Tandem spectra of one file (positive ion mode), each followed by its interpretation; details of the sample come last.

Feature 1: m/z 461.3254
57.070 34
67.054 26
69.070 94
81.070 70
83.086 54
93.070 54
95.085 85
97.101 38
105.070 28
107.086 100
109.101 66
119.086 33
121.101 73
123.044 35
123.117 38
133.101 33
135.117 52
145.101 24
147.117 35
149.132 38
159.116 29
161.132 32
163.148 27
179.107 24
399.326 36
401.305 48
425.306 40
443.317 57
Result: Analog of Ergosterol peroxide (CC(C)C(C)C=CC(C)C1CCC2C1(C)CCC1C23C=CC2(CC(O)CCC12C)OO3); mass difference +31.9898, +O2. Formula C28H44O5, [M+H]+. Suggests two more oxygens. Treat the relationship as a lead only. It comes off at 433 s.
Assigned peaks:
- m/z 57.070 C4H9+
- m/z 67.054 C5H7+
- m/z 69.070 C5H9+
- m/z 81.070 C6H9+
- m/z 83.086 C6H11+
- m/z 93.070 C7H9+
- m/z 95.085 C7H11+
- m/z 97.101 C7H13+
- m/z 105.070 C8H9+
- m/z 107.086 C8H11+
- m/z 109.101 C8H13+
- m/z 119.086 C9H11+
- m/z 121.101 C9H13+
- m/z 123.117 C9H15+
- m/z 133.101 C10H13+
- m/z 135.117 C10H15+
- m/z 145.101 C11H13+
- m/z 147.117 C11H15+
- m/z 149.132 C11H17+
- m/z 159.116 C12H15+
- m/z 161.132 C12H17+
- m/z 163.148 C12H19+
- m/z 179.107 C11H15O2+
- m/z 425.306 C28H41O3+ loss of 2 H2O
- m/z 443.317 C28H43O4+ loss of H2O

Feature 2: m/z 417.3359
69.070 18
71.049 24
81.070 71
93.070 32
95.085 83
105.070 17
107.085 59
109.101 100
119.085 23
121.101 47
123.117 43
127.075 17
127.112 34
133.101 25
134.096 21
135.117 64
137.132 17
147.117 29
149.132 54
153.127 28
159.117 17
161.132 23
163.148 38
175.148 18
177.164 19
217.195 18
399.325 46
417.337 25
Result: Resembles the [M+H-H2O]+ spectrum of 24(S)-hydroxycholesterol (CC(C)C(O)CCC(C)C1CCC2C3CC=C4CC(O)CCC4(C)C3CCC12C, m/z 385.3465); the precursor differs by +O2. That gives C27H45O3+. Most simply two more oxygens, position undetermined. Treat the relationship as a lead only. It comes off at 436 s.
Assigned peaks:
- m/z 69.070 C5H9+
- m/z 71.049 C4H7O+
- m/z 81.070 C6H9+
- m/z 93.070 C7H9+
- m/z 95.085 C7H11+
- m/z 105.070 C8H9+
- m/z 107.085 C8H11+
- m/z 109.101 C8H13+
- m/z 119.085 C9H11+
- m/z 121.101 C9H13+
- m/z 123.117 C9H15+
- m/z 127.075 C7H11O2+
- m/z 127.112 C8H15O+
- m/z 133.101 C10H13+
- m/z 135.117 C10H15+
- m/z 137.132 C10H17+
- m/z 147.117 C11H15+
- m/z 149.132 C11H17+
- m/z 159.117 C12H15+
- m/z 161.132 C12H17+
- m/z 163.148 C12H19+
- m/z 175.148 C13H19+
- m/z 177.164 C13H21+
- m/z 217.195 C16H25+
- m/z 399.325 C27H43O2+ loss of H2O
- m/z 417.337 C27H45O3+ precursor

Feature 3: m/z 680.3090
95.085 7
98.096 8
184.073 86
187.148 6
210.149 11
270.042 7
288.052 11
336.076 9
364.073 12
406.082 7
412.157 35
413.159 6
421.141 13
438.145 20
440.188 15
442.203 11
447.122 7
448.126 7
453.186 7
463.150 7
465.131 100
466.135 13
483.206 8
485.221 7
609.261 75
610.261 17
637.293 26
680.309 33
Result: Level 4: C36H38FN9O4 | [M+H]+. It comes off at 463 s.
Assigned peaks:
- m/z 95.085 C7H11+
- m/z 98.096 C6H12N+
- m/z 187.148 C14H19+
- m/z 210.149 C12H20NO2+
- m/z 447.122 C22H16FN6O4+
- m/z 465.131 C25H17N6O4+
- m/z 609.261 C34H34FN6O4+ loss of C2H5N3
- m/z 680.309 C36H39FN9O4+ precursor

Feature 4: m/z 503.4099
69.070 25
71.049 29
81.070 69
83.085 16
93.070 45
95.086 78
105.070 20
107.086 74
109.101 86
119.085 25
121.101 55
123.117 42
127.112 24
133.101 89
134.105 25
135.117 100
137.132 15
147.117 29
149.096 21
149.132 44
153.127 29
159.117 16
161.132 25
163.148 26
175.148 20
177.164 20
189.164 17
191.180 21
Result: The ion is C32H55O4+. Confidence 1.00. It comes off at 471 s.
Assigned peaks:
- m/z 69.070 C5H9+
- m/z 71.049 C4H7O+
- m/z 81.070 C6H9+
- m/z 83.085 C6H11+
- m/z 93.070 C7H9+
- m/z 95.086 C7H11+
- m/z 105.070 C8H9+
- m/z 107.086 C8H11+
- m/z 109.101 C8H13+
- m/z 119.085 C9H11+
- m/z 121.101 C9H13+
- m/z 123.117 C9H15+
- m/z 127.112 C8H15O+
- m/z 133.101 C10H13+
- m/z 135.117 C10H15+
- m/z 137.132 C10H17+
- m/z 147.117 C11H15+
- m/z 149.096 C10H13O+
- m/z 149.132 C11H17+
- m/z 153.127 C10H17O+
- m/z 159.117 C12H15+
- m/z 161.132 C12H17+
- m/z 163.148 C12H19+
- m/z 175.148 C13H19+
- m/z 177.164 C13H21+
- m/z 189.164 C14H21+
- m/z 191.180 C14H23+

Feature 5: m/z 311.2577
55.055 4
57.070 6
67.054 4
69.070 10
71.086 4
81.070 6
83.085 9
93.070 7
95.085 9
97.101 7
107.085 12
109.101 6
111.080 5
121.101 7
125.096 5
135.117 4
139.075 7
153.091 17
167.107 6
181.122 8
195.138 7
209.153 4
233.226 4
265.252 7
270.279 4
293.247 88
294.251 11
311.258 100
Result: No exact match. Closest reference: FA 18:1 ([M+H-H2O]+ 265.2526), shifted by +46.0055 (+CH2O2). Ion formula C19H35O3+. The formula is firmer than the structure. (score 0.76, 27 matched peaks). It comes off at 485 s.
Assigned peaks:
- m/z 55.055 C4H7+
- m/z 57.070 C4H9+
- m/z 67.054 C5H7+
- m/z 69.070 C5H9+
- m/z 71.086 C5H11+
- m/z 81.070 C6H9+
- m/z 83.085 C6H11+
- m/z 93.070 C7H9+
- m/z 95.085 C7H11+
- m/z 97.101 C7H13+
- m/z 107.085 C8H11+
- m/z 109.101 C8H13+
- m/z 111.080 C7H11O+
- m/z 121.101 C9H13+
- m/z 125.096 C8H13O+
- m/z 135.117 C10H15+
- m/z 139.075 C8H11O2+
- m/z 153.091 C9H13O2+
- m/z 167.107 C10H15O2+
- m/z 181.122 C11H17O2+
- m/z 195.138 C12H19O2+
- m/z 209.153 C13H21O2+
- m/z 265.252 C18H33O+ loss of CH2O2
- m/z 293.247 C19H33O2+ loss of H2O
- m/z 311.258 C19H35O3+ precursor

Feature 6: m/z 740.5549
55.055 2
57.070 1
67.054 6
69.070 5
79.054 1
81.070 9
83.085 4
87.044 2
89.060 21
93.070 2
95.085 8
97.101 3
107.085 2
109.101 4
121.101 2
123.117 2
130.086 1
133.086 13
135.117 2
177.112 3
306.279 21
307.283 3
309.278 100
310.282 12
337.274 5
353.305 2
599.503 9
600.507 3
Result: The ion is C38H78NO12+. Confidence 1.00. It comes off at 505 s.
Assigned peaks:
- m/z 67.054 C5H7+
- m/z 69.070 C5H9+
- m/z 81.070 C6H9+
- m/z 89.060 C4H9O2+
- m/z 95.085 C7H11+
- m/z 109.101 C8H13+
- m/z 133.086 C6H13O3+
- m/z 306.279 C20H36NO+
- m/z 309.278 C20H37O2+
- m/z 337.274 C21H37O3+

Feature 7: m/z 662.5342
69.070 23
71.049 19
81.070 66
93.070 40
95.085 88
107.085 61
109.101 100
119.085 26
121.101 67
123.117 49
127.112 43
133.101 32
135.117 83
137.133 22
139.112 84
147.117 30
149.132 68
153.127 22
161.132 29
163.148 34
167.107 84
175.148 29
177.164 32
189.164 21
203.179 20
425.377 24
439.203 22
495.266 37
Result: Likely formula C40H68O6 ([M+NH4]+, ion C40H72NO6+). Confidence 0.94. It comes off at 519 s.
Assigned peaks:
- m/z 69.070 C5H9+
- m/z 71.049 C4H7O+
- m/z 81.070 C6H9+
- m/z 93.070 C7H9+
- m/z 95.085 C7H11+
- m/z 107.085 C8H11+
- m/z 109.101 C8H13+
- m/z 119.085 C9H11+
- m/z 121.101 C9H13+
- m/z 123.117 C9H15+
- m/z 127.112 C8H15O+
- m/z 133.101 C10H13+
- m/z 135.117 C10H15+
- m/z 137.133 C10H17+
- m/z 139.112 C9H15O+
- m/z 147.117 C11H15+
- m/z 149.132 C11H17+
- m/z 153.127 C10H17O+
- m/z 161.132 C12H17+
- m/z 163.148 C12H19+
- m/z 167.107 C10H15O2+
- m/z 175.148 C13H19+
- m/z 177.164 C13H21+
- m/z 189.164 C14H21+
- m/z 203.179 C15H23+
- m/z 425.377 C30H49O+

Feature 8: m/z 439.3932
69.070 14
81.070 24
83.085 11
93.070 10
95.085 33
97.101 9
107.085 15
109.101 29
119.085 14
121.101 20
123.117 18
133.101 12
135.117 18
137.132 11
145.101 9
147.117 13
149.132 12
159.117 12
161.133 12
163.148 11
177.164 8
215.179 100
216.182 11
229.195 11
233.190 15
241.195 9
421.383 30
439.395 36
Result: Tentative composition C31H51O+. Confidence 0.82. It comes off at 536 s.
Assigned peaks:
- m/z 69.070 C5H9+
- m/z 81.070 C6H9+
- m/z 83.085 C6H11+
- m/z 93.070 C7H9+
- m/z 95.085 C7H11+
- m/z 97.101 C7H13+
- m/z 107.085 C8H11+
- m/z 109.101 C8H13+
- m/z 119.085 C9H11+
- m/z 121.101 C9H13+
- m/z 123.117 C9H15+
- m/z 133.101 C10H13+
- m/z 135.117 C10H15+
- m/z 137.132 C10H17+
- m/z 145.101 C11H13+
- m/z 147.117 C11H15+
- m/z 149.132 C11H17+
- m/z 159.117 C12H15+
- m/z 161.133 C12H17+
- m/z 163.148 C12H19+
- m/z 177.164 C13H21+
- m/z 215.179 C16H23+
- m/z 229.195 C17H25+
- m/z 233.190 C16H25O+
- m/z 241.195 C18H25+
- m/z 421.383 C31H49+ loss of H2O
- m/z 439.395 C31H51O+ precursor

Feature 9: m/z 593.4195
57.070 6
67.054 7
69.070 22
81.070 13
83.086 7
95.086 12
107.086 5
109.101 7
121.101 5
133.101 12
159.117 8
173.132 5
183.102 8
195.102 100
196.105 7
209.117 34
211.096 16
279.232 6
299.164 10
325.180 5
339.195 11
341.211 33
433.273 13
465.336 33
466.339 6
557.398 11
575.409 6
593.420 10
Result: Tentative composition C38H57O5+. Confidence 0.76. It comes off at 537 s.
Assigned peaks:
- m/z 57.070 C4H9+
- m/z 67.054 C5H7+
- m/z 69.070 C5H9+
- m/z 81.070 C6H9+
- m/z 83.086 C6H11+
- m/z 95.086 C7H11+
- m/z 107.086 C8H11+
- m/z 109.101 C8H13+
- m/z 121.101 C9H13+
- m/z 133.101 C10H13+
- m/z 159.117 C12H15+
- m/z 173.132 C13H17+
- m/z 183.102 C10H15O3+
- m/z 195.102 C11H15O3+
- m/z 209.117 C12H17O3+
- m/z 211.096 C11H15O4+
- m/z 279.232 C18H31O2+
- m/z 299.164 C19H23O3+
- m/z 325.180 C21H25O3+
- m/z 339.195 C22H27O3+
- m/z 341.211 C22H29O3+
- m/z 433.273 C29H37O3+
- m/z 465.336 C31H45O3+
- m/z 557.398 C38H53O3+ loss of 2 H2O
- m/z 575.409 C38H55O4+ loss of H2O
- m/z 593.420 C38H57O5+ precursor

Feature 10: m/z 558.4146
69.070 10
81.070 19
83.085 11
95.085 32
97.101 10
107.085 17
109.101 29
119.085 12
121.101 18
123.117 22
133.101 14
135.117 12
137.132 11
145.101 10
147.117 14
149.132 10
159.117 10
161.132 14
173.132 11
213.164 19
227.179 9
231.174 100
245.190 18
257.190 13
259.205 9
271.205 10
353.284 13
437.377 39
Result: The ion is C34H56NO5+. Confidence 1.00. It comes off at 544 s.
Assigned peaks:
- m/z 69.070 C5H9+
- m/z 81.070 C6H9+
- m/z 83.085 C6H11+
- m/z 95.085 C7H11+
- m/z 97.101 C7H13+
- m/z 107.085 C8H11+
- m/z 109.101 C8H13+
- m/z 119.085 C9H11+
- m/z 121.101 C9H13+
- m/z 123.117 C9H15+
- m/z 133.101 C10H13+
- m/z 135.117 C10H15+
- m/z 137.132 C10H17+
- m/z 145.101 C11H13+
- m/z 147.117 C11H15+
- m/z 149.132 C11H17+
- m/z 159.117 C12H15+
- m/z 161.132 C12H17+
- m/z 173.132 C13H17+
- m/z 213.164 C16H21+
- m/z 227.179 C17H23+
- m/z 231.174 C16H23O+
- m/z 245.190 C17H25O+
- m/z 257.190 C18H25O+
- m/z 259.205 C18H27O+
- m/z 271.205 C19H27O+
- m/z 353.284 C25H37O+
- m/z 437.377 C31H49O+

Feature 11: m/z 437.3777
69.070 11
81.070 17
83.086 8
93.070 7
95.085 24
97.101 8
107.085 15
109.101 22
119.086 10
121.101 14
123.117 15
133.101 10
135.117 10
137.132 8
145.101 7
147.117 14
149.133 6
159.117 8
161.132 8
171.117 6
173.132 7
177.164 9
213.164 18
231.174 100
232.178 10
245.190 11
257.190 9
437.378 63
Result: The ion is C31H49O+. Confidence 0.99. It comes off at 546 s.
Assigned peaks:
- m/z 69.070 C5H9+
- m/z 81.070 C6H9+
- m/z 83.086 C6H11+
- m/z 93.070 C7H9+
- m/z 95.085 C7H11+
- m/z 97.101 C7H13+
- m/z 107.085 C8H11+
- m/z 109.101 C8H13+
- m/z 119.086 C9H11+
- m/z 121.101 C9H13+
- m/z 123.117 C9H15+
- m/z 133.101 C10H13+
- m/z 135.117 C10H15+
- m/z 137.132 C10H17+
- m/z 145.101 C11H13+
- m/z 147.117 C11H15+
- m/z 149.133 C11H17+
- m/z 159.117 C12H15+
- m/z 161.132 C12H17+
- m/z 171.117 C13H15+
- m/z 173.132 C13H17+
- m/z 177.164 C13H21+
- m/z 213.164 C16H21+
- m/z 231.174 C16H23O+
- m/z 245.190 C17H25O+
- m/z 257.190 C18H25O+
- m/z 437.378 C31H49O+ precursor

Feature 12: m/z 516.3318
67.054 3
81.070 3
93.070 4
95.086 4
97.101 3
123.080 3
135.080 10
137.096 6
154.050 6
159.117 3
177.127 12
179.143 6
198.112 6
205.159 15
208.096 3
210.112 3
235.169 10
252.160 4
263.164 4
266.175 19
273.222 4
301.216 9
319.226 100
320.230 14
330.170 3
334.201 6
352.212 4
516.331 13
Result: Tentative composition C30H46NO6+. Confidence 0.90. It comes off at 566 s.
Assigned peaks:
- m/z 93.070 C7H9+
- m/z 95.086 C7H11+
- m/z 135.080 C9H11O+
- m/z 137.096 C9H13O+
- m/z 154.050 C7H8NO3+
- m/z 177.127 C12H17O+
- m/z 179.143 C12H19O+
- m/z 198.112 C10H16NO3+
- m/z 205.159 C14H21O+
- m/z 235.169 C15H23O2+
- m/z 266.175 C15H24NO3+
- m/z 273.222 C19H29O+
- m/z 301.216 C20H29O2+
- m/z 319.226 C20H31O3+
- m/z 334.201 C19H28NO4+
- m/z 352.212 C19H30NO5+
- m/z 516.331 C30H46NO6+ precursor

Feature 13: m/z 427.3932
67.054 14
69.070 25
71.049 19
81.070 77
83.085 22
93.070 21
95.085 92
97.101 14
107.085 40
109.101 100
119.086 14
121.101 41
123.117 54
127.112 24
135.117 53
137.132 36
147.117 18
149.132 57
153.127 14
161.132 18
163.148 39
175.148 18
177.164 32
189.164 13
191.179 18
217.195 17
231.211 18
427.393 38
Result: The ion is C30H51O+. Confidence 1.00. It comes off at 575 s.
Assigned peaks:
- m/z 67.054 C5H7+
- m/z 69.070 C5H9+
- m/z 71.049 C4H7O+
- m/z 81.070 C6H9+
- m/z 83.085 C6H11+
- m/z 93.070 C7H9+
- m/z 95.085 C7H11+
- m/z 97.101 C7H13+
- m/z 107.085 C8H11+
- m/z 109.101 C8H13+
- m/z 119.086 C9H11+
- m/z 121.101 C9H13+
- m/z 123.117 C9H15+
- m/z 127.112 C8H15O+
- m/z 135.117 C10H15+
- m/z 137.132 C10H17+
- m/z 147.117 C11H15+
- m/z 149.132 C11H17+
- m/z 153.127 C10H17O+
- m/z 161.132 C12H17+
- m/z 163.148 C12H19+
- m/z 175.148 C13H19+
- m/z 177.164 C13H21+
- m/z 189.164 C14H21+
- m/z 191.179 C14H23+
- m/z 217.195 C16H25+
- m/z 231.211 C17H27+
- m/z 427.393 C30H51O+ precursor

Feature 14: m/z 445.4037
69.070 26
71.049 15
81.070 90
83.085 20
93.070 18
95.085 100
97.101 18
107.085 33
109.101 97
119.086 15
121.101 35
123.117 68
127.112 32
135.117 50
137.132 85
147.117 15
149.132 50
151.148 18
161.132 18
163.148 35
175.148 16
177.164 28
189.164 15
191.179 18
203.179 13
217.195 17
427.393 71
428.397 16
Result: Likely formula C30H52O2 ([M+H]+, ion C30H53O2+). Confidence 0.73. It comes off at 575 s.
Assigned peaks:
- m/z 69.070 C5H9+
- m/z 71.049 C4H7O+
- m/z 81.070 C6H9+
- m/z 83.085 C6H11+
- m/z 93.070 C7H9+
- m/z 95.085 C7H11+
- m/z 97.101 C7H13+
- m/z 107.085 C8H11+
- m/z 109.101 C8H13+
- m/z 119.086 C9H11+
- m/z 121.101 C9H13+
- m/z 123.117 C9H15+
- m/z 127.112 C8H15O+
- m/z 135.117 C10H15+
- m/z 137.132 C10H17+
- m/z 147.117 C11H15+
- m/z 149.132 C11H17+
- m/z 151.148 C11H19+
- m/z 161.132 C12H17+
- m/z 163.148 C12H19+
- m/z 175.148 C13H19+
- m/z 177.164 C13H21+
- m/z 189.164 C14H21+
- m/z 191.179 C14H23+
- m/z 203.179 C15H23+
- m/z 217.195 C16H25+
- m/z 427.393 C30H51O+ loss of H2O

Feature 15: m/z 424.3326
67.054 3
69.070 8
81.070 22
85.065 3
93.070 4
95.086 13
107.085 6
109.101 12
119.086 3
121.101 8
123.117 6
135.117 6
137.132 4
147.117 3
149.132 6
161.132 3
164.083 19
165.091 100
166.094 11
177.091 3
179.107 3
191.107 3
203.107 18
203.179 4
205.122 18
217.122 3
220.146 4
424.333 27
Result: Precursor ion composition C29H44O2+; no structure assigned. It comes off at 575 s.
Assigned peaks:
- m/z 69.070 C5H9+
- m/z 81.070 C6H9+
- m/z 93.070 C7H9+
- m/z 95.086 C7H11+
- m/z 107.085 C8H11+
- m/z 109.101 C8H13+
- m/z 121.101 C9H13+
- m/z 123.117 C9H15+
- m/z 135.117 C10H15+
- m/z 149.132 C11H17+
- m/z 164.083 C10H12O2+•
- m/z 165.091 C10H13O2+
- m/z 203.107 C13H15O2+
- m/z 205.122 C13H17O2+
- m/z 424.333 C29H44O2+ precursor

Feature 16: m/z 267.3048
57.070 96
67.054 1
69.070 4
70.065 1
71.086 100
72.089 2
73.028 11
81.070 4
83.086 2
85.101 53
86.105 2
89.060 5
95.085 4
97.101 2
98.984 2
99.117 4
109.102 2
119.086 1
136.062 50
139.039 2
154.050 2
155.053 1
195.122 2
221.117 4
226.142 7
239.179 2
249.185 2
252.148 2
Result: The ion is C19H39+. Confidence 0.95. It comes off at 576 s.
Assigned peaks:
- m/z 57.070 C4H9+
- m/z 71.086 C5H11+
- m/z 85.101 C6H13+
- m/z 99.117 C7H15+

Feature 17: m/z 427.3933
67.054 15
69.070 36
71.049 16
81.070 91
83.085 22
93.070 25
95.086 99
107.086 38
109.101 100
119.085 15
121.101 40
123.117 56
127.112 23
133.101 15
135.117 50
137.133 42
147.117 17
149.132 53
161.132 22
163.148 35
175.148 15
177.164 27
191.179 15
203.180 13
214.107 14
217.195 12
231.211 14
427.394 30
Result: Likely formula C30H50O ([M+H]+, ion C30H51O+). Class: Prenol lipids. Confidence 0.95. It comes off at 612 s.
Candidates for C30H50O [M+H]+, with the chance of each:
- Friedelin, CC1C(=O)CCC2C1(C)CCC1C2(C)CCC2(C)C3CC(C)(C)CCC3(C)CCC12C 29%
- Germanicol, CC1(C)C=C2C3CCC4C5(C)CCC(O)C(C)(C)C5CCC4(C)C3(C)CCC2(C)CC1 8%
- CC1C(=O)CCC2C1(C)CCC1(C)C3(C)CCC4(C)CCC(C)(C)CC4C3CCC21C 5%
- CC1CC(C)(C)CC2C1CCC1(C)C3CCC4(C)C(C)C(=O)CCC4C3(C)CCC21C 3%
- other 55%
Assigned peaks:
- m/z 67.054 C5H7+
- m/z 69.070 C5H9+
- m/z 71.049 C4H7O+
- m/z 81.070 C6H9+
- m/z 83.085 C6H11+
- m/z 93.070 C7H9+
- m/z 95.086 C7H11+
- m/z 107.086 C8H11+
- m/z 109.101 C8H13+
- m/z 119.085 C9H11+
- m/z 121.101 C9H13+
- m/z 123.117 C9H15+
- m/z 127.112 C8H15O+
- m/z 133.101 C10H13+
- m/z 135.117 C10H15+
- m/z 137.133 C10H17+
- m/z 147.117 C11H15+
- m/z 149.132 C11H17+
- m/z 161.132 C12H17+
- m/z 163.148 C12H19+
- m/z 175.148 C13H19+
- m/z 177.164 C13H21+
- m/z 191.179 C14H23+
- m/z 203.180 C15H23+
- m/z 217.195 C16H25+
- m/z 231.211 C17H27+
- m/z 427.394 C30H51O+ precursor

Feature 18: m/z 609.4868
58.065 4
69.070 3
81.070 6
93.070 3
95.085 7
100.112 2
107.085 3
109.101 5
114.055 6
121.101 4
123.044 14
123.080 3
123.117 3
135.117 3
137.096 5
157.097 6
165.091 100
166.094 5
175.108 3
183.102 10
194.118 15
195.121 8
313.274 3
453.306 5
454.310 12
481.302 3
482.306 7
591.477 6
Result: The ion is C40H65O4+. Confidence 0.91. It comes off at 639 s.
Assigned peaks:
- m/z 81.070 C6H9+
- m/z 95.085 C7H11+
- m/z 109.101 C8H13+
- m/z 123.044 C7H7O2+
- m/z 137.096 C9H13O+
- m/z 165.091 C10H13O2+
- m/z 183.102 C10H15O3+
- m/z 591.477 C40H63O3+ loss of H2O

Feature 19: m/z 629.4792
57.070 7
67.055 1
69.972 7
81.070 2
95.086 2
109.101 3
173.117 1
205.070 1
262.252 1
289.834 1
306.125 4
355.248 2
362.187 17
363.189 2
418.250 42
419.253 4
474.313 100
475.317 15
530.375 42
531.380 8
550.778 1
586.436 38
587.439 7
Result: Unassigned. It comes off at 641 s.

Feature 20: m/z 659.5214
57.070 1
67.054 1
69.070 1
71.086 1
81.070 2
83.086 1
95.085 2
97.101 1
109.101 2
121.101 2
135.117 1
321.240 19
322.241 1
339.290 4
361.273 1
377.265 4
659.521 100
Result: Likely formula C39H72O6 ([M+Na]+, ion C39H72NaO6+). Confidence 0.86. It comes off at 658 s.
Candidates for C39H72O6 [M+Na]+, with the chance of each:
- CCCCCCC(O)CC=CCCCCCCCC(=O)OCCCOC(=O)CCCCCCCC=CCC(O)CCCCCC 11%
- CCCCCCCCC1OC1CCCCCCCC(=O)OCC(C)OC(=O)CCCCCCCC1OC1CCCCCCCC 5%
- other 84%
Assigned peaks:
- m/z 67.054 C5H7+
- m/z 69.070 C5H9+
- m/z 81.070 C6H9+
- m/z 83.086 C6H11+
- m/z 95.085 C7H11+
- m/z 97.101 C7H13+
- m/z 109.101 C8H13+
- m/z 121.101 C9H13+
- m/z 321.240 C18H34NaO3+
- m/z 339.290 C21H39O3+
- m/z 377.265 C21H38NaO4+
- m/z 659.521 C39H72NaO6+ precursor

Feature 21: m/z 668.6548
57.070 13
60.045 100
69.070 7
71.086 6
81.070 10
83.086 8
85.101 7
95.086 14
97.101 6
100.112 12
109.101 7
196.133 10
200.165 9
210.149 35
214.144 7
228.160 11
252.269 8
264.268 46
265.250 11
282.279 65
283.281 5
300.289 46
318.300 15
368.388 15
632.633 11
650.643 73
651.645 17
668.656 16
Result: Likely formula C42H85NO4 ([M+H]+, ion C42H86NO4+). Confidence 0.97. It comes off at 659 s.
Assigned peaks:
- m/z 57.070 C4H9+
- m/z 60.045 C2H6NO+
- m/z 69.070 C5H9+
- m/z 71.086 C5H11+
- m/z 81.070 C6H9+
- m/z 83.086 C6H11+
- m/z 85.101 C6H13+
- m/z 95.086 C7H11+
- m/z 97.101 C7H13+
- m/z 100.112 C6H14N+
- m/z 109.101 C8H13+
- m/z 196.133 C11H18NO2+
- m/z 200.165 C11H22NO2+
- m/z 210.149 C12H20NO2+
- m/z 214.144 C11H20NO3+
- m/z 228.160 C12H22NO3+
- m/z 252.269 C17H34N+
- m/z 264.268 C18H34N+
- m/z 282.279 C18H36NO+
- m/z 300.289 C18H38NO2+
- m/z 318.300 C18H40NO3+
- m/z 368.388 C24H50NO+
- m/z 632.633 C42H82NO2+ loss of 2 H2O
- m/z 650.643 C42H84NO3+ loss of H2O
- m/z 668.656 C42H86NO4+ precursor

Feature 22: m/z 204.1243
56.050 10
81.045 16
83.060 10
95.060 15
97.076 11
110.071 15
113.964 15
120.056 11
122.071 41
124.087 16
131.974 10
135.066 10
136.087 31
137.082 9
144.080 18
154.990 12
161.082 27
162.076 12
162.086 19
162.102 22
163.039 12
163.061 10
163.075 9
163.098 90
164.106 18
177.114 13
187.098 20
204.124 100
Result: The ion is C10H14N5+. Confidence 1.00. It comes off at 713 s.
Assigned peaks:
- m/z 56.050 C3H6N+
- m/z 81.045 C4H5N2+
- m/z 83.060 C4H7N2+
- m/z 95.060 C5H7N2+
- m/z 97.076 C5H9N2+
- m/z 110.071 C5H8N3+ loss of C5H6N2
- m/z 120.056 C6H6N3+ loss of C4H8N2
- m/z 122.071 C6H8N3+ loss of C4H6N2
- m/z 124.087 C6H10N3+ loss of C4H4N2
- m/z 135.066 C6H7N4+ loss of C4H7N
- m/z 136.087 C7H10N3+ loss of C3H4N2
- m/z 137.082 C6H9N4+ loss of C4H5N
- m/z 161.082 C8H9N4+ loss of C2H5N
- m/z 162.076 C7H8N5+ loss of C3H6
- m/z 162.102 C9H12N3+ loss of CH2N2
- m/z 163.098 C8H11N4+ loss of C2H3N
- m/z 164.106 C8H12N4+•
- m/z 187.098 C10H11N4+ loss of NH3
- m/z 204.124 C10H14N5+ precursor

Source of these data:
Species: Alternaria
MS platform: Q Exactive
Extract: ethyl acetate
Time: 3 weeks
Material: fungal culture extract
Method: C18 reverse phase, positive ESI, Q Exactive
Study: Chemical and Genetic Fungal Diversity
Accession: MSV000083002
